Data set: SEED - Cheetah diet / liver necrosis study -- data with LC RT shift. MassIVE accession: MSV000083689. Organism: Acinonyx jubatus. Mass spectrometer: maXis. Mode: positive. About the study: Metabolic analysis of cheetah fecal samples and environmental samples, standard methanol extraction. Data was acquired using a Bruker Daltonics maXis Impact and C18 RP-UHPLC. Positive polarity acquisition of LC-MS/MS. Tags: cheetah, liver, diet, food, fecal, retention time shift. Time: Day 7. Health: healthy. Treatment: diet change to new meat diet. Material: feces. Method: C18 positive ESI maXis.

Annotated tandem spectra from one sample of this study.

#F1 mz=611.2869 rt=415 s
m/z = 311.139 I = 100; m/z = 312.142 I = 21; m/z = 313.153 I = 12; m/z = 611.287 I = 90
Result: Likely formula C35H38N4O6 ([M+H]+, ion C35H39N4O6+).
Structure candidates for C35H38N4O6 [M+H]+, most likely first: 0.30 C=CC1=C(C)C(C=c2[nH]c(=Cc3[nH]c(C=C4NC(=O)C(C)=C4C=C)c(C)c3CCC(=O)OC)c(CCC(=O)OC)c2C)=NC1=O; 0.04 C=CC1=C(C)C(C=C2NC(=O)C(CCC(=O)OC)=C2C)=NC1=Cc1[nH]c(C=C2NC(=O)C(CCC(=O)OC)=C2C)c(C=C)c1C; 0.03 C=CC1=C(C)C(=O)NC1=Cc1[nH]c(C=c2[nH]c(=CC3=NC(=O)C(C)=C3C=C)c(C)c2CCC(=O)OC)c(CCC(=O)OC)c1C; 0.63 something else
Peak assignments: 611.287 C35H39N4O6+ precursor; 313.153 C18H21N2O3+; 311.139 C18H19N2O3+

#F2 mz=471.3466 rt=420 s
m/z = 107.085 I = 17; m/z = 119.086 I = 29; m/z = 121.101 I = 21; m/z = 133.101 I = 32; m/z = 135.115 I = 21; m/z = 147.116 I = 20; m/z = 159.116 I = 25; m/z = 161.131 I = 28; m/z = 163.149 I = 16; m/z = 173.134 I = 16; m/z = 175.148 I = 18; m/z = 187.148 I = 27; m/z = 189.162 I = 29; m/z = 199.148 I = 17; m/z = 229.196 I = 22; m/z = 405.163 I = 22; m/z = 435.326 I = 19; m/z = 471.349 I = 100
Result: Ion formula C30H47O4+; adduct and structure open. Class: Prenol lipids.
Peak assignments: 471.349 C30H47O4+ precursor; 435.326 C30H43O2+; 199.148 C15H19+; 187.148 C14H19+; 175.148 C13H19+; 161.131 C12H17+; 159.116 C12H15+; 147.116 C11H15+; 133.101 C10H13+; 121.101 C9H13+; 119.086 C9H11+; 107.085 C8H11+

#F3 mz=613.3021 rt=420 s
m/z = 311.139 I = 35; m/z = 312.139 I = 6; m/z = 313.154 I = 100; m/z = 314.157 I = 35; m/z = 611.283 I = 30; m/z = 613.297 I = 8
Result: Likely formula C35H40N4O6 ([M+H]+, ion C35H41N4O6+).
Structure candidates for C35H40N4O6 [M+H]+, most likely first: 0.35 C=CC1=C(C)C(=Cc2[nH]c(Cc3[nH]c(C=C4NC(=O)C(C)=C4C=C)c(C)c3CCC(=O)OC)c(CCC(=O)OC)c2C)NC1=O; 0.16 C=CC1=C(C)C(=O)NC1=Cc1[nH]c(Cc2[nH]c(C=C3NC(=O)C(C)=C3C=C)c(C)c2CCC(=O)OC)c(CCC(=O)OC)c1C; 0.08 C=CC1=C(C)C(=Cc2[nH]c(Cc3[nH]c(C=C4NC(=O)C(C=C)=C4C)c(C)c3CCC(=O)OC)c(CCC(=O)OC)c2C)NC1=O; 0.07 C=CC1=C(C)C(=O)NC1=Cc1[nH]c(Cc2[nH]c(C=C3NC(=O)C(C)=C3C=C)c(C)c2CC(C)C(=O)O)c(CC(C)C(=O)O)c1C; 0.05 C=CC1=C(C)C(=Cc2[nH]c(Cc3[nH]c(C=C4NC(=O)C(C=C)=C4C)c(C)c3C(C)CC(=O)O)c(C(C)CC(=O)O)c2C)NC1=O; 0.29 something else
Peak assignments: 613.297 C35H41N4O6+ precursor; 313.154 C18H21N2O3+; 311.139 C18H19N2O3+

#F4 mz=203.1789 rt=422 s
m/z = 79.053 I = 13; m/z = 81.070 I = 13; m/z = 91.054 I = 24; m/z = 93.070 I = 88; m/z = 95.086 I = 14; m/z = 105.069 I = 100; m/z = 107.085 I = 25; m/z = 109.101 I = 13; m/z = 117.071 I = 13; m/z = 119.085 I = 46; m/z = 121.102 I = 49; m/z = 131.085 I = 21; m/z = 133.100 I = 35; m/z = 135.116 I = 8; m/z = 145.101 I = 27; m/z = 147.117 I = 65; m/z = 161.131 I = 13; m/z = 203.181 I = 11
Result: Ion formula C15H23+; adduct and structure open.
Peak assignments: 203.181 C15H23+ precursor; 161.131 C12H17+; 147.117 C11H15+; 145.101 C11H13+; 135.116 C10H15+; 133.100 C10H13+; 131.085 C10H11+; 121.102 C9H13+; 119.085 C9H11+; 109.101 C8H13+; 107.085 C8H11+; 105.069 C8H9+; 95.086 C7H11+; 93.070 C7H9+; 91.054 C7H7+; 81.070 C6H9+

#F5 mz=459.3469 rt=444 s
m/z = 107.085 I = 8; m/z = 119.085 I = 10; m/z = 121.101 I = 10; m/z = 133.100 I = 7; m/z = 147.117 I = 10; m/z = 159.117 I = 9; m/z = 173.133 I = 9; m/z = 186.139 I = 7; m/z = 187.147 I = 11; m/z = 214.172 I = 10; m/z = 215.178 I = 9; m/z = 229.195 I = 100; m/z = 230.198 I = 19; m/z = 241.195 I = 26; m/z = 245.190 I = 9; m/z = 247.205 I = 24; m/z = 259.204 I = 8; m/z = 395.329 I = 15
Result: Level 3: related to the [M+H]+ ion of Trametenolic acid, CC(C)=CCCC(C(=O)O)C1CCC2(C)C3=C(CCC12C)C1(C)CCC(O)C(C)(C)C1CC3, with +O -CH2 (+1.9793 Da). That gives C29H46O4 ([M+H]+). The formula is firmer than the structure.
Peak assignments: 395.329 C28H43O+; 259.204 C18H27O+; 247.205 C17H27O+; 245.190 C17H25O+; 241.195 C18H25+; 229.195 C17H25+; 215.178 C16H23+; 187.147 C14H19+; 173.133 C13H17+; 159.117 C12H15+; 147.117 C11H15+; 133.100 C10H13+; 121.101 C9H13+; 119.085 C9H11+; 107.085 C8H11+

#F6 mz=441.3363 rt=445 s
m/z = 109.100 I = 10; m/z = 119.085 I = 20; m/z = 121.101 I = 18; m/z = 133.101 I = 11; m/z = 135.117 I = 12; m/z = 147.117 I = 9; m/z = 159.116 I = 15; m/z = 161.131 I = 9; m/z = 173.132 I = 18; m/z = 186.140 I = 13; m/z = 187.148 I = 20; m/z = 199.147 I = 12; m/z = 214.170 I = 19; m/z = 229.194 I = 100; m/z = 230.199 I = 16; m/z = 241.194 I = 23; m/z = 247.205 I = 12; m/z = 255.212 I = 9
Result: Ion formula C29H45O3+; adduct and structure open.
Peak assignments: 247.205 C17H27O+; 241.194 C18H25+; 229.194 C17H25+; 187.148 C14H19+; 186.140 C14H18+•; 173.132 C13H17+; 161.131 C12H17+; 159.116 C12H15+; 147.117 C11H15+; 135.117 C10H15+; 133.101 C10H13+; 121.101 C9H13+; 119.085 C9H11+; 109.100 C8H13+

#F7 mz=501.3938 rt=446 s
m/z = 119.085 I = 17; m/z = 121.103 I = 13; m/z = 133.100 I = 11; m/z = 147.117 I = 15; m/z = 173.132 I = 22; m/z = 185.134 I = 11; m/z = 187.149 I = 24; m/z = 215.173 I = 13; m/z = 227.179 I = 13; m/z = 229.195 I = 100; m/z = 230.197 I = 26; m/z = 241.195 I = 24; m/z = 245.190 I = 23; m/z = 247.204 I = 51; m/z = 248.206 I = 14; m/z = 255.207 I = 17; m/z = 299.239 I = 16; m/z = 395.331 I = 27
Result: Ion formula C32H53O4+; adduct and structure open.
Peak assignments: 395.331 C28H43O+; 245.190 C17H25O+; 241.195 C18H25+; 229.195 C17H25+; 227.179 C17H23+; 187.149 C14H19+; 173.132 C13H17+; 147.117 C11H15+; 133.100 C10H13+; 119.085 C9H11+

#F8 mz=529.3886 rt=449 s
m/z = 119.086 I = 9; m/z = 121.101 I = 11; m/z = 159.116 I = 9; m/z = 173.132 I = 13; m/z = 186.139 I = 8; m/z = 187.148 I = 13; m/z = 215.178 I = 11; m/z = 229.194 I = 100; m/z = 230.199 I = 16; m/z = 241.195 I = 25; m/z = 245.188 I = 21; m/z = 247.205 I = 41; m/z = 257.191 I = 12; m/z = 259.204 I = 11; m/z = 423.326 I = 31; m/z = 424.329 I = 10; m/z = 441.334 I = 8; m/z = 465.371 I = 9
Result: Ion formula C33H53O5+; adduct and structure open.
Peak assignments: 465.371 C32H49O2+; 441.334 C29H45O3+; 423.326 C29H43O2+; 259.204 C18H27O+; 247.205 C17H27O+; 241.195 C18H25+; 229.194 C17H25+; 215.178 C16H23+; 187.148 C14H19+; 173.132 C13H17+; 159.116 C12H15+; 121.101 C9H13+; 119.086 C9H11+

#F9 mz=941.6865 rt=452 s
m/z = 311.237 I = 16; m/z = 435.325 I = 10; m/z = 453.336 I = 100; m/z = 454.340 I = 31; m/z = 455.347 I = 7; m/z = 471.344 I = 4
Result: Ion formula C60H93O8+; adduct and structure open.
Peak assignments: 471.344 C30H47O4+; 453.336 C30H45O3+; 435.325 C30H43O2+; 311.237 C22H31O+

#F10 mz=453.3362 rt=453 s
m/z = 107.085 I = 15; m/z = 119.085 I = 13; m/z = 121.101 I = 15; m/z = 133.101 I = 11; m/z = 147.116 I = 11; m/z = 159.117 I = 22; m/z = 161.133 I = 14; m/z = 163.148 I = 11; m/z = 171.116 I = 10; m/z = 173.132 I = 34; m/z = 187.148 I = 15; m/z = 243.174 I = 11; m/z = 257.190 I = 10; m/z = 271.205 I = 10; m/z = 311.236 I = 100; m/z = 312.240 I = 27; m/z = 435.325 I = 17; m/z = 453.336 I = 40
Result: Ion formula C30H45O3+; adduct and structure open. Possibly an in-source product of F9.
Peak assignments: 453.336 C30H45O3+ precursor; 435.325 C30H43O2+; 311.236 C22H31O+; 271.205 C19H27O+; 257.190 C18H25O+; 243.174 C17H23O+; 187.148 C14H19+; 173.132 C13H17+; 171.116 C13H15+; 163.148 C12H19+; 161.133 C12H17+; 159.117 C12H15+; 147.116 C11H15+; 133.101 C10H13+; 121.101 C9H13+; 119.085 C9H11+; 107.085 C8H11+

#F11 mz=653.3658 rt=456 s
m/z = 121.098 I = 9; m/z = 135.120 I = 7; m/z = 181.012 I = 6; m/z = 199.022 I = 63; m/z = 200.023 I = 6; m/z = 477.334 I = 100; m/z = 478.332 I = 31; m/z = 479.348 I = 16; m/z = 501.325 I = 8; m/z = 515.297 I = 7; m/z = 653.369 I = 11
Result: Likely formula C36H54O9 ([M+Na]+, ion C36H54NaO9+).
Peak assignments: 653.369 C36H54NaO9+ precursor; 515.297 C28H44NaO7+; 479.348 C30H48NaO3+; 199.022 C6H8NaO6+; 181.012 C8H5O5+

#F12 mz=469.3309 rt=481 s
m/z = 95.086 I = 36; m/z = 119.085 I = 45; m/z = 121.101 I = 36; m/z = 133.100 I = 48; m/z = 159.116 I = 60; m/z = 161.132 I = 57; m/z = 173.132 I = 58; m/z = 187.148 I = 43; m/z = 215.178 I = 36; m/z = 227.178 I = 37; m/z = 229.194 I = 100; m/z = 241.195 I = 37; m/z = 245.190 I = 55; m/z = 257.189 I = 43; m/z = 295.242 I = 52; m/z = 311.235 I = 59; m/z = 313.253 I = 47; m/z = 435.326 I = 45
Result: Ion formula C30H45O4+; adduct and structure open.
Peak assignments: 313.253 C22H33O+; 295.242 C22H31+; 257.189 C18H25O+; 245.190 C17H25O+; 241.195 C18H25+; 229.194 C17H25+; 227.178 C17H23+; 215.178 C16H23+; 187.148 C14H19+; 173.132 C13H17+; 161.132 C12H17+; 159.116 C12H15+; 133.100 C10H13+; 121.101 C9H13+; 119.085 C9H11+; 95.086 C7H11+

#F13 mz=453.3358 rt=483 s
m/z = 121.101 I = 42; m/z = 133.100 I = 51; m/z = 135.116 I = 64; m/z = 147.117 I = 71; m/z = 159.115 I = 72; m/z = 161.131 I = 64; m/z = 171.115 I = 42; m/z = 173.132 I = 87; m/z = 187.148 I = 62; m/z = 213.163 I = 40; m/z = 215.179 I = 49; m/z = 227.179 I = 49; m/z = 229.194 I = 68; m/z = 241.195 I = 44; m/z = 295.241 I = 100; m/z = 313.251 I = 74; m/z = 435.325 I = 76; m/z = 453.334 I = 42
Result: Ion formula C30H45O3+; adduct and structure open.
Peak assignments: 453.334 C30H45O3+ precursor; 435.325 C30H43O2+; 295.241 C22H31+; 241.195 C18H25+; 229.194 C17H25+; 227.179 C17H23+; 215.179 C16H23+; 213.163 C16H21+; 187.148 C14H19+; 173.132 C13H17+; 161.131 C12H17+; 147.117 C11H15+; 135.116 C10H15+; 133.100 C10H13+; 121.101 C9H13+

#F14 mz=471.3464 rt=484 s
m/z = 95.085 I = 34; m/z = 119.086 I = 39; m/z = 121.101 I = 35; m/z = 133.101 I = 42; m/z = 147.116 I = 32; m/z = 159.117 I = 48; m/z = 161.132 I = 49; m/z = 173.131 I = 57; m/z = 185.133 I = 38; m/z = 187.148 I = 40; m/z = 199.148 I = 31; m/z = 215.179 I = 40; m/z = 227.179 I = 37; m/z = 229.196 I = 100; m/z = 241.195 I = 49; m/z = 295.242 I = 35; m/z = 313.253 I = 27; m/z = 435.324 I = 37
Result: Ion formula C30H47O4+; adduct and structure open.
Peak assignments: 435.324 C30H43O2+; 313.253 C22H33O+; 295.242 C22H31+; 241.195 C18H25+; 229.196 C17H25+; 227.179 C17H23+; 215.179 C16H23+; 199.148 C15H19+; 187.148 C14H19+; 185.133 C14H17+; 173.131 C13H17+; 161.132 C12H17+; 159.117 C12H15+; 147.116 C11H15+; 133.101 C10H13+; 121.101 C9H13+; 119.086 C9H11+; 95.085 C7H11+

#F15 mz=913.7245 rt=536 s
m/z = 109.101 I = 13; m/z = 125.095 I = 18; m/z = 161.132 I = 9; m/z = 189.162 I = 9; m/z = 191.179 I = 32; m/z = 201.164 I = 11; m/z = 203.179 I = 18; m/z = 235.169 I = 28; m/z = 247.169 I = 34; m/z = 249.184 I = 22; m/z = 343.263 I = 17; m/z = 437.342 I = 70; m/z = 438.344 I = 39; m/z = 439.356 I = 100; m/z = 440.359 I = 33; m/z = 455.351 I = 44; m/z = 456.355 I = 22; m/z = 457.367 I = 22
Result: Ion formula C60H97O6+; adduct and structure open.
Peak assignments: 457.367 C30H49O3+; 455.351 C30H47O3+; 439.356 C30H47O2+; 437.342 C30H45O2+; 343.263 C23H35O2+; 249.184 C16H25O2+; 247.169 C16H23O2+; 235.169 C15H23O2+; 203.179 C15H23+; 191.179 C14H23+; 161.132 C12H17+; 109.101 C8H13+
